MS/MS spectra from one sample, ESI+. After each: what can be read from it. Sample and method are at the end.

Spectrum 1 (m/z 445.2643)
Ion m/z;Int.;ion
328.1944;3.2;
324.1985;4.2;
323.1795;6.4;C13H27N2O7+
231.1690;17.9;C11H23N2O3+
223.1485;3.5;
216.1052;3.3;
215.1318;6.6;
215.1020;19.3;C9H15N2O4+
201.0861;3.2;
188.1085;13.3;
187.1065;100.0;C8H15N2O3+
185.1644;7.6;C10H21N2O+
173.0944;2.9;
170.0816;3.6;
169.1290;3.2;
169.0946;6.6;
146.0592;2.9;
142.0850;12.8;C7H12NO2+
141.1027;3.0;
129.1022;3.1;
127.0888;7.3;
124.0767;3.1;
Call: C20H37N4O7+; most likely C20H36N4O7 as [M+H]+. No structure assigned. Class: Polypeptides. Eluted at 210 s.
Chance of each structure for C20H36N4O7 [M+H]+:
CC(C)CC(NC(=O)C(NC(=O)C(N)CC(=O)O)C(C)C)C(=O)NC(C(=O)O)C(C)C (in silico) 0.16
CCC(C)C(NC(=O)C(NC(=O)C(N)CC(=O)O)C(C)C)C(=O)NC(C(=O)O)C(C)C (in silico) 0.05
not listed 0.79

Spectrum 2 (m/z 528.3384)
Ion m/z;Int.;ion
326.2392;3.0;
316.1850;11.2;C14H26N3O5+
229.1185;2.0;
214.1606;6.9;
213.1587;42.4;C11H21N2O2+
211.1447;3.2;
205.1051;2.0;
204.1058;8.3;
203.1017;100.0;C8H15N2O4+
201.1214;2.5;
186.1676;4.4;
185.1645;41.1;C10H21N2O+
183.1485;4.9;C10H19N2O+
183.1177;2.0;
164.0725;2.0;
136.0743;2.7;
Call: C25H46N5O7+; most likely C25H45N5O7 as [M+H]+. No structure assigned. Class: Polypeptides. Eluted at 223 s.
Chance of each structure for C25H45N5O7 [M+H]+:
CC(C)CC(NC(=O)C(N)C(C)C)C(=O)NC(CC(C)C)C(=O)N1CCCC1C(=O)NC(CO)C(=O)O 0.11
not listed 0.89

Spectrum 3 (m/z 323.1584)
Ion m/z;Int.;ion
310.0572;5.9;
284.0622;3.8;
250.0529;4.9;
245.1318;5.8;
218.0910;4.0;
216.1461;4.6;
195.1482;4.6;C11H19N2O+
183.0779;3.9;
182.0813;17.1;C9H12NO3+
170.0557;4.6;
165.0743;15.2;
164.0702;100.0;C9H10NO2+
154.0830;3.8;
137.0793;6.4;
136.0752;69.1;C8H10NO+
131.0832;5.2;
130.0617;4.9;
124.0759;33.3;C7H10NO+
120.0838;7.0;
106.0649;8.4;C7H8N+
103.0557;6.6;
75.0152;4.1;
Call: The ion is C16H23N2O5+. Eluted at 227 s.

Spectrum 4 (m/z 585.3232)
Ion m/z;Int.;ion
358.1896;2.9;
357.1731;7.1;
355.2014;2.8;
329.1815;5.5;
245.1108;4.6;
244.0937;4.1;
243.1331;6.7;
230.1569;12.0;
229.1542;100.0;C11H21N2O3+
229.1195;2.9;
228.1344;20.9;C10H18N3O3+
227.1024;2.7;
215.1367;3.9;
209.0912;4.7;C10H13N2O3+
201.1227;7.9;C9H17N2O3+
200.1411;8.3;
197.1286;2.5;
181.0963;3.3;
143.1174;2.8;
136.0737;3.2;
132.1015;6.4;C6H14NO2+
102.0524;2.9;
Call: C26H45N6O9+; most likely C26H44N6O9 as [M+H]+. No structure assigned. Class: Polypeptides. Eluted at 230 s.

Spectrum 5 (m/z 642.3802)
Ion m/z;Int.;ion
456.2739;21.2;
439.2736;24.1;
438.2707;51.5;
394.2396;17.6;C14H32N7O6+
344.1950;26.2;C19H26N3O3+
343.1976;79.6;C15H27N4O5+
326.1820;17.5;C14H24N5O4+
325.1852;90.1;
308.1616;32.8;
307.1741;36.3;
301.2291;18.1;
300.1871;21.2;C9H26N5O6+
281.1608;18.2;C13H21N4O3+
242.1494;75.1;C11H20N3O3+
225.1217;27.2;C11H17N2O3+
214.1544;42.2;C10H20N3O2+
213.1258;34.0;C15H17O+
197.1257;25.4;C8H15N5O+•
196.1407;22.6;C5H18N5O3+
188.1095;17.1;
187.1078;100.0;C8H15N2O3+
120.0788;21.3;
Call: C29H52N7O9+; most likely C29H51N7O9 as [M+H]+. No structure assigned. Eluted at 239 s.

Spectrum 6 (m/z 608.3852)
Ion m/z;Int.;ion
608.3765;9.3;C26H58NO14+ (precursor)
592.3781;17.6;
591.3533;19.1;C26H55O14+
590.3654;21.4;
263.1368;9.6;
261.1606;10.4;
245.1119;22.6;
243.1335;7.4;
233.1639;12.1;
231.0919;7.6;
223.1506;7.5;
221.1346;11.1;
215.1371;10.3;
203.1207;8.1;
178.1151;12.7;
177.1107;56.4;C8H17O4+ (piece *CCOCCOCCOCCO)
175.0899;11.6;
173.1263;11.7;
136.0743;9.7;
135.1014;7.4;C6H15O3+ (piece *CCOCCOCCO)
133.0852;100.0;C6H13O3+ (piece *CCOCCOCCO)
131.0702;15.6;C6H11O3+
Call: HO-PEG13-OH, OCCOCCOCCOCCOCCOCCOCCOCCOCCOCCOCCOCCOCCO; C26H54O14, [M+NH4]+. No standard was run. Class: Organooxygen compounds. Eluted at 244 s.
Chance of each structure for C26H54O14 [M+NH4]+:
HO-PEG13-OH, OCCOCCOCCOCCOCCOCCOCCOCCOCCOCCOCCOCCOCCO 1.00
not listed 0.00

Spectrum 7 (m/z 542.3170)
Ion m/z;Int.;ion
343.2397;2.4;
342.2365;3.1;
314.1704;3.3;
296.1578;2.2;
268.1676;2.1;
231.1583;3.0;
230.1562;17.7;
229.1535;100.0;C11H21N2O3+
211.1416;3.4;
202.0892;4.1;
201.0854;20.7;C8H13N2O4+
183.1470;3.5;
183.0748;5.6;
174.0921;3.3;
173.0906;18.3;C7H13N2O3+
155.0803;3.3;
132.1037;2.1;
129.1008;2.5;
120.0790;2.1;
102.0539;2.2;
Call: C25H44N5O8+; most likely C25H43N5O8 as [M+H]+. No structure assigned. Class: Polypeptides. Eluted at 247 s.

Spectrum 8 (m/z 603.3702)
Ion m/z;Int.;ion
454.2630;32.6;C21H36N5O6+
444.2741;23.9;
433.2750;14.2;C18H37N6O6+
426.2707;16.0;
355.1940;15.1;
342.1831;27.4;
341.1818;89.7;C15H25N4O5+
324.1733;14.9;
323.1705;44.7;
284.1602;30.3;C13H22N3O4+
272.1595;22.5;C12H22N3O4+
254.1478;37.1;
245.1846;23.1;C12H25N2O3+
201.1243;43.3;C12H15N3+•
189.0858;13.8;C7H13N2O4+
185.1273;14.1;C9H17N2O2+
183.1132;13.9;C9H15N2O2+
173.1272;40.6;C8H17N2O2+
171.1123;100.0;C8H15N2O2+
171.0765;27.8;C7H11N2O3+
143.1170;88.2;C7H15N2O+
132.0988;15.5;
Call: C27H51N6O9+; most likely C27H50N6O9 as [M+H]+. No structure assigned. Class: Carboxylic acids and derivatives. Eluted at 253 s.

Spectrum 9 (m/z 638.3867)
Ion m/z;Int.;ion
426.2778;4.4;
425.2765;16.4;
424.2540;3.6;
328.2246;3.9;
312.1725;3.4;
311.1711;10.7;C14H23N4O4+
216.1405;11.7;
215.1386;100.0;C10H19N2O3+
214.1174;21.0;C9H16N3O3+
212.1044;2.0;
211.1422;18.1;
187.1255;3.5;
186.1223;32.8;C8H16N3O2+
184.1534;2.4;
183.1481;20.0;C10H19N2O+
169.0957;3.3;
141.1011;3.5;
127.0890;2.5;
Call: C30H52N7O8+; most likely C30H51N7O8 as [M+H]+. No structure assigned. Class: Polypeptides. Eluted at 258 s.

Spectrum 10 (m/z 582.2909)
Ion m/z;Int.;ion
564.2762;10.8;C30H38N5O6+
401.2186;13.5;
378.1979;17.6;C14H28N5O7+
316.1286;8.9;C16H18N3O4+
307.1458;16.5;
306.1429;100.0;C15H20N3O4+
288.1318;21.2;C15H18N3O3+
278.1588;10.0;
277.1544;35.0;C15H21N2O3+
260.1373;11.8;C14H18N3O2+
250.1633;22.2;
249.1592;86.5;C14H21N2O2+
245.0913;29.2;C13H13N2O3+
215.1363;18.7;
205.0961;53.5;C11H13N2O2+
189.0724;10.8;
188.0701;44.8;C11H10NO2+
187.1412;11.7;
159.0894;13.0;
144.0798;9.4;C10H10N+
137.0794;9.7;
136.0750;94.4;C8H10NO+
Call: C30H40N5O7+; most likely C30H39N5O7 as [M+H]+. No structure assigned. Class: Polypeptides. Eluted at 276 s.
Chance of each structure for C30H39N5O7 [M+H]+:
CCC(C)C(NC(=O)C(N)Cc1ccc(O)cc1)C(=O)NC(C(=O)NC(Cc1c[nH]c2ccccc12)C(=O)O)C(C)O (in silico) 0.09
CC(C)CC(NC(=O)C(N)Cc1ccc(O)cc1)C(=O)NC(C(=O)NC(Cc1c[nH]c2ccccc12)C(=O)O)C(C)O (in silico) 0.06
not listed 0.85

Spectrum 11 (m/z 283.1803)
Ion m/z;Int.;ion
283.1795;2.6;C18H23N2O+ (precursor)
253.1404;3.3;
252.1366;10.4;C17H18NO+
238.1186;3.6;
236.1069;2.2;
225.1091;16.5;
224.1063;100.0;C15H14NO+
223.0963;2.4;
222.0902;2.5;
213.1073;3.2;
212.1037;15.5;
211.0988;51.7;C14H13NO+•
210.0891;17.6;
209.0828;36.7;C14H11NO+•
197.0809;2.1;
196.0742;11.2;C13H10NO+
193.0633;2.0;
165.0681;2.5;
158.0988;2.5;
146.0945;2.3;
107.0488;2.6;
Call: C18H23N2O+; most likely C18H22N2O as [M+H]+. No structure assigned. Class: Benzazepines. Eluted at 284 s.
Chance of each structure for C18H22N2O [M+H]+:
CNCCCN1c2ccccc2CCc2cc(O)ccc21 0.45
CNCCCN1c2ccccc2CCc2ccc(O)cc21 (in silico) 0.05
not listed 0.50

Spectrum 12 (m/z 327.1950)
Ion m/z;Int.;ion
327.1955;20.9;C21H27O3+ (precursor)
310.1861;22.8;
309.1837;100.0;C21H25O2+
291.1720;9.3;C21H23O+
268.1408;11.0;
267.1370;34.9;C18H19O2+
266.1277;7.8;
253.1202;14.9;C17H17O2+
241.1199;21.3;
239.1042;10.6;
229.1212;10.6;C15H17O2+
227.1076;17.2;
215.1042;6.7;
213.0914;12.1;C14H13O2+
203.1035;9.1;
190.0943;9.7;
189.0901;62.6;C12H13O2+
177.0901;8.2;C11H13O2+
175.0744;6.3;C11H11O2+
173.0953;7.4;C12H13O+
163.0746;8.0;C10H11O2+
133.1008;8.6;C10H13+
Call: The ion is C21H27O3+. Eluted at 308 s.

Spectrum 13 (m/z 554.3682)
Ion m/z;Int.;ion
358.2816;4.9;
357.2784;20.6;C24H37O2+
275.2006;3.3;
195.1353;2.4;
181.0898;2.2;
180.0858;11.9;C6H14NO5+
163.0788;8.9;
162.0758;100.0;C6H12NO4+
161.1320;2.5;
149.1346;3.0;
145.0586;2.4;
144.0652;26.5;C6H10NO3+
135.1166;2.4;
126.0544;9.1;C6H8NO2+
108.0423;2.1;
96.0443;8.2;C5H6NO+
Call: C30H52NO8+; most likely C30H51NO8 as [M+H]+. No structure assigned. Class: Steroids and steroid derivatives. Eluted at 337 s.
Chance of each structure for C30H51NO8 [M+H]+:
CC(CCC(=O)O)C1CCC2C3C(OC4OC(CO)C(O)C(O)C4N)CC4CC(O)CCC4(C)C3CCC12C (in silico) 0.17
CC(CCC(=O)O)C1CCC2C3C(O)CC4CC(OC5OC(CO)C(O)C(O)C5N)CCC4(C)C3CCC12C (in silico) 0.03
not listed 0.80

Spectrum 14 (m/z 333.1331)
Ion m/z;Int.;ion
315.1215;62.2;C18H19O5+
297.1490;46.6;
287.1278;61.6;C17H19O4+
279.1361;22.9;
269.1167;59.2;C17H17O3+
256.1413;29.2;
255.1387;81.2;C17H19O2+
255.1001;49.5;C16H15O3+
242.1260;20.7;
241.1217;100.0;C16H17O2+
237.1244;42.9;
228.1077;24.3;
223.1114;22.2;C16H15O+
213.0902;99.4;C14H13O2+
199.0741;27.7;C13H11O2+
195.0646;23.1;C10H11O4+
187.0719;24.5;
181.0493;30.6;C9H9O4+
177.0535;50.2;C10H9O3+
173.0579;22.4;
149.0583;35.7;C9H9O2+
123.0448;40.3;
Call: The ion is C18H21O6+. Eluted at 350 s.

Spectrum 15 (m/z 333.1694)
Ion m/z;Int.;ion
315.1572;21.3;C19H23O4+
297.1490;32.2;C19H21O3+
279.1363;11.8;C19H19O2+
269.1188;16.3;
256.1413;26.5;
255.1377;100.0;C17H19O2+
255.1007;33.4;C16H15O3+
241.1223;33.3;C16H17O2+
240.1132;21.1;C16H16O2+•
237.1257;28.3;C17H17O+
227.1060;25.8;C15H15O2+
215.0706;15.8;C13H11O3+
214.0942;14.9;
213.0891;61.3;C14H13O2+
199.0744;20.0;C13H11O2+
195.0641;36.9;C10H11O4+
191.0711;15.6;
177.0533;54.5;C10H9O3+
161.0605;13.8;
149.0578;24.3;
133.1006;12.0;C10H13+
123.0423;18.5;
Call: The ion is C19H25O5+. Eluted at 352 s.
Chance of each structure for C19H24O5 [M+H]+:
CC1(C)Oc2cc(CCC(=O)O)cc(O)c2C2C=C(CO)CCC21 0.17
CC1=CC2c3c(O)cc(CCC(=O)O)cc3OC(C)(C)C2CC1O 0.08
C=C(C)C1CC(O)C(C)=CC1c1c(O)cc(CCC(=O)O)cc1O 0.06
C=C(C)C1CCC(CO)=CC1c1c(O)cc(CCC(=O)O)cc1O 0.06
not listed 0.63

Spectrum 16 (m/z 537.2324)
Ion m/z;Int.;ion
362.2035;13.2;
361.2005;75.6;C21H29O5+
344.1904;29.2;
343.1895;100.0;C21H27O4+
327.1952;13.2;C21H27O3+
325.1771;21.7;C21H25O3+
316.1982;11.7;
315.1938;67.6;C20H27O3+
301.1428;19.1;C18H21O4+
297.1834;16.2;C20H25O2+
287.1294;13.4;
251.1618;18.2;C15H23O3+
250.1537;12.7;
233.1163;11.0;C14H17O3+
223.1326;11.4;C13H19O3+
210.1201;10.3;
209.1167;38.1;C12H17O3+
197.1145;16.8;
165.0903;25.2;C10H13O2+
147.0800;10.9;C10H11O+
141.0175;31.1;C6H5O4+
123.0434;14.5;C7H7O2+
Call: The ion is C27H37O11+. Eluted at 353 s.

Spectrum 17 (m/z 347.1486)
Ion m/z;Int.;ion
311.1260;30.4;C19H19O4+
301.1455;17.3;
287.1263;19.3;C17H19O4+
283.1306;72.3;C18H19O3+
269.1176;23.0;C17H17O3+
261.0772;15.7;
255.1353;18.8;
241.1218;100.0;C16H17O2+
241.0832;41.5;
227.0673;18.4;
223.1095;17.3;
215.0712;24.9;
213.0907;16.3;C14H13O2+
201.0557;24.7;
199.0739;28.8;C13H11O2+
195.0659;38.0;
177.0546;64.4;C10H9O3+
173.0601;29.0;C11H9O2+
161.0590;16.1;C10H9O2+
149.0596;25.9;C9H9O2+
123.0438;23.3;C7H7O2+
119.0861;15.9;C9H11+
Call: C19H23O6+; most likely C19H22O6 as [M+H]+. No structure assigned. Eluted at 369 s.
Chance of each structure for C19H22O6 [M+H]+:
CC1(C)Oc2cc(CCC(=O)O)cc(O)c2C2CC(C(=O)O)=CCC21 0.18
C=C(C)C1CCC(C(=O)O)=CC1c1c(O)cc(CCC(=O)O)cc1O 0.13
not listed 0.69

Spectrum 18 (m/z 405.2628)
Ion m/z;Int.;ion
370.2467;20.0;
369.2418;49.5;C24H33O3+
352.2344;21.3;
351.2292;100.0;C24H31O2+
333.2198;24.3;C24H29O+
324.2387;23.2;
323.2361;58.3;C23H31O+
309.1836;25.5;C21H25O2+
305.2260;52.5;C23H29+
269.1530;18.2;
263.1796;17.0;
243.1352;23.9;
237.1667;20.4;
223.1467;36.6;
211.1483;25.6;C16H19+
209.1319;35.0;C16H17+
197.1310;33.9;C15H17+
195.1164;23.2;C15H15+
183.1141;15.1;
169.0980;19.4;
159.1169;29.3;C12H15+
147.1162;19.8;C11H15+
Call: 3a-7,12-diketo-cholanic-acid, C24H36O5, [M+H]+, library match (level 2). SMILES CC(CCC(=O)O)C1CCC2C3C(=O)CC4CC(O)CCC4(C)C3CC(=O)C12C. Compound class: Steroids and steroid derivatives. Eluted at 373 s.

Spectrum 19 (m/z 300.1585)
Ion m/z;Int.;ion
281.2248;6.6;
255.2081;5.4;
243.1466;11.5;
215.0692;30.4;C13H11O3+
198.0632;7.7;
197.0587;25.2;C13H9O2+
187.0739;18.4;C12H11O2+
175.1452;5.4;
170.0679;18.8;
169.0642;100.0;C12H9O+
161.1321;4.8;C12H17+
157.0969;5.1;
152.1069;5.2;C9H14NO+
151.1000;6.8;
149.0598;6.9;C9H9O2+
142.0715;11.8;
141.0693;91.9;C11H9+
133.1003;5.2;C10H13+
131.0482;15.1;C9H7O+
115.0526;11.7;
112.0745;6.8;C6H10NO+
103.0532;9.8;C8H7+
Call: The ion is C18H22NO3+. Eluted at 386 s.

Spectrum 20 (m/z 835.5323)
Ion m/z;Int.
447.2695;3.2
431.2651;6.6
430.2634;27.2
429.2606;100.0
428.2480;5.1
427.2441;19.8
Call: The ion is C48H76NaO10+. Class: Steroids and steroid derivatives. Eluted at 395 s.

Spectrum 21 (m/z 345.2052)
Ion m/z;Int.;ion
311.1990;30.2;
273.1472;24.0;C17H21O3+
269.1142;27.5;
256.1408;13.8;
255.1366;100.0;C17H19O2+
239.1034;17.5;
231.1362;15.8;C15H19O2+
215.1041;13.9;
213.0898;36.5;C14H13O2+
211.0733;15.6;
205.1241;12.9;
205.0883;15.9;
203.1038;14.8;
201.0889;16.2;
191.1054;30.1;C12H15O2+
187.0742;18.9;C12H11O2+
175.1115;15.9;C12H15O+
171.0791;13.4;C12H11O+
161.0580;14.6;
159.0771;13.3;
147.0442;14.7;C9H7O2+
143.0840;16.3;
Call: The ion is C21H29O4+. Eluted at 401 s.

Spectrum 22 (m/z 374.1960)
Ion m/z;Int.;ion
374.1942;13.3;C21H28NO5+ (precursor)
356.1845;35.0;C21H26NO4+
333.1497;15.2;
332.1474;58.7;C18H22NO5+
331.1397;65.5;C18H21NO5+•
328.1889;46.8;C20H26NO3+
315.1275;18.0;
314.1387;30.4;C18H20NO4+
310.1792;18.5;C20H24NO2+
300.1212;11.3;C17H18NO4+
286.1425;31.2;C17H20NO3+
274.0705;48.6;C14H12NO5+
264.1588;21.9;C15H22NO3+
263.1490;14.1;
260.1264;19.7;C15H18NO3+
259.0618;20.2;
258.0763;19.3;C14H12NO4+
246.1475;12.3;C15H20NO2+
222.1113;100.0;C12H16NO3+
194.1161;28.6;C11H16NO2+
191.0704;18.7;C11H11O3+
190.0857;11.3;C11H12NO2+
Call: C21H28NO5+; most likely C21H27NO5 as [M+H]+. No structure assigned. Eluted at 403 s.

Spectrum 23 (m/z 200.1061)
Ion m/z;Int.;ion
200.1061;34.0;C13H14NO+ (precursor)
186.0798;3.4;
185.0843;8.6;
184.0716;5.3;
183.0814;5.2;
182.0962;5.1;C13H12N+
181.0882;3.1;
180.0820;3.1;
168.0824;3.8;
167.0742;5.1;
165.0673;2.7;
158.1213;2.8;
154.8416;2.9;
153.0692;2.9;
133.1029;3.3;
110.0520;7.0;
109.0519;100.0;C6H7NO+•
108.0697;3.1;
108.0439;18.4;C6H6NO+
107.0716;10.3;C7H9N+•
106.0650;23.8;C7H8N+
92.9547;3.3;
Call: C13H14NO+; most likely C13H13NO as [M+H]+. No structure assigned. Class: Benzene and substituted derivatives. Eluted at 413 s.

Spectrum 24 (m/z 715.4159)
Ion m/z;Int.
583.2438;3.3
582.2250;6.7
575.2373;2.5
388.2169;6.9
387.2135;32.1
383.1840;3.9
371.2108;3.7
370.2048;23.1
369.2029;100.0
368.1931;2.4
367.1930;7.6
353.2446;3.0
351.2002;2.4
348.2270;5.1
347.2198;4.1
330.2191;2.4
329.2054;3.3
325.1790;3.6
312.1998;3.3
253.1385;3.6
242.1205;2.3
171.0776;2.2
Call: The ion is C42H60NaO8+. Eluted at 417 s.

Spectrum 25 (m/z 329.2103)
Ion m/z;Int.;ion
329.2111;22.4;C21H29O3+ (precursor)
311.2007;18.1;C21H27O2+
285.1825;10.8;C19H25O2+
273.1873;12.4;
269.1510;19.3;C18H21O2+
259.1691;23.4;C17H23O2+
257.1521;18.2;C17H21O2+
245.1519;26.3;C16H21O2+
233.1534;25.8;C15H21O2+
232.1414;22.1;
231.1373;53.3;C15H19O2+
219.1384;16.5;C14H19O2+
218.1270;29.1;
217.1219;88.0;C14H17O2+
207.1354;18.0;
205.1246;12.9;
193.1207;100.0;C12H17O2+
187.0752;11.2;C12H11O2+
175.0738;13.5;C11H11O2+
163.0749;16.7;C10H11O2+
161.0578;16.7;
131.0866;11.6;
Call: The ion is C21H29O3+. Eluted at 428 s.

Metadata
Listed for the study as a whole: Homo sapiens, Rattus norvegicus
MS platform: maXis
Preparation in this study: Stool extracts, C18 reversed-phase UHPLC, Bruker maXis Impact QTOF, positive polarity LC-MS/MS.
Material: stool
Method: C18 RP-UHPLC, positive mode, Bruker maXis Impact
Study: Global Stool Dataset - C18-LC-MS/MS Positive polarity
Keywords: Stool
